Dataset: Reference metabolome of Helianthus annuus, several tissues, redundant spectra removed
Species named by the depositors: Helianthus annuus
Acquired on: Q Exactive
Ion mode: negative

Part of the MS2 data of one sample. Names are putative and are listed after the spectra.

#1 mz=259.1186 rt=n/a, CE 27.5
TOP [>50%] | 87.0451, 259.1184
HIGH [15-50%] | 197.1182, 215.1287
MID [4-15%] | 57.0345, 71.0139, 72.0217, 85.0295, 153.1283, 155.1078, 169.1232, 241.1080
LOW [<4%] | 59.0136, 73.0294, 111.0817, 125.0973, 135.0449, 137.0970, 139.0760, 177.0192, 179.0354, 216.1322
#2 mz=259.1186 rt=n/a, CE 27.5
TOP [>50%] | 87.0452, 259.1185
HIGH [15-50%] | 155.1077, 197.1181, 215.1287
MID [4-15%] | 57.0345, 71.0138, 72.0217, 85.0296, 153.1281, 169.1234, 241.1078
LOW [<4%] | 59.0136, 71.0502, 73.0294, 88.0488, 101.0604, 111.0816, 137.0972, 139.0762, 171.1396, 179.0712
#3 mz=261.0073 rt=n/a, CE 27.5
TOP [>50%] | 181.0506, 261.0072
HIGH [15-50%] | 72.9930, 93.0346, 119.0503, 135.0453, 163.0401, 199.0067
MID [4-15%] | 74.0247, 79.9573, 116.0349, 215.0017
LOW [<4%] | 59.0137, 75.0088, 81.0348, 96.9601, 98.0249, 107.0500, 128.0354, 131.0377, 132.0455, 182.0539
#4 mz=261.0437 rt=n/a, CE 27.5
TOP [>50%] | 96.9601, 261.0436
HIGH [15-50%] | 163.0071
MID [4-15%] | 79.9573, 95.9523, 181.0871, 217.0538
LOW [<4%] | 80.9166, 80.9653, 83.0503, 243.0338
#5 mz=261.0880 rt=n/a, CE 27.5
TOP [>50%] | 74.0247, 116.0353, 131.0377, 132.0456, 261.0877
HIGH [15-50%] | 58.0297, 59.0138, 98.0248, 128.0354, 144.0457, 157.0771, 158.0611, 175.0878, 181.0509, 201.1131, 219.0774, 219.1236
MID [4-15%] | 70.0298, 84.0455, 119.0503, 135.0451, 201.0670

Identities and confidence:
1 (259.1186): C12H19O6-; most likely C12H20O6 as [M-H]-. No structure assigned.
Peaks:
259.1184 C12H19O6- precursor
241.1080 C12H17O5-
215.1287 C11H19O4-
197.1182 C11H17O3-
169.1232 C10H17O2-
155.1078 C9H15O2-
153.1283 C10H17O-
87.0451 C4H7O2-
85.0295 C4H5O2-
71.0139 C3H3O2-
57.0345 C3H5O-
2 (259.1186): C12H19O6-; most likely C12H20O6 as [M-H]-. No structure assigned.
Peaks:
259.1185 C12H19O6- precursor
215.1287 C11H19O4-
197.1181 C11H17O3-
169.1234 C10H17O2-
155.1077 C9H15O2-
153.1281 C10H17O-
87.0452 C4H7O2-
85.0296 C4H5O2-
71.0138 C3H3O2-
57.0345 C3H5O-
3 (261.0073): Composition C9H9O7S-; not identified further.
Peaks:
261.0072 C9H9O7S- precursor
215.0017 C8H7O5S-
199.0067 C8H7O4S-
181.0506 C9H9O4-
163.0401 C9H7O3-
135.0453 C8H7O2-
119.0503 C8H7O-
93.0346 C6H5O-
72.9930 C2HO3-
4 (261.0437): C10H13O6S-; most likely C10H14O6S as [M-H]-. No structure assigned.
Peaks:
261.0436 C10H13O6S- precursor
217.0538 C9H13O4S-
181.0871 C10H13O3-
163.0071 C5H7O4S-
96.9601 HO4S-
5 (261.0880): Composition C13H13N2O4-; not identified further.
Peaks:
261.0877 C13H13N2O4- precursor
219.0774 C11H11N2O3-
201.0670 C11H9N2O2-
181.0509 C9H9O4-
175.0878 C10H11N2O-
158.0611 C10H8NO-
157.0771 C10H9N2-
144.0457 C9H6NO-
135.0451 C8H7O2-
132.0456 C8H6NO-
131.0377 C8H5NO-•
128.0354 C5H6NO3-
119.0503 C8H7O-
116.0353 C4H6NO3-
98.0248 C4H4NO2-
84.0455 C4H6NO-
74.0247 C2H4NO2-
70.0298 C3H4NO-
59.0138 C2H3O2-
58.0297 C2H4NO-
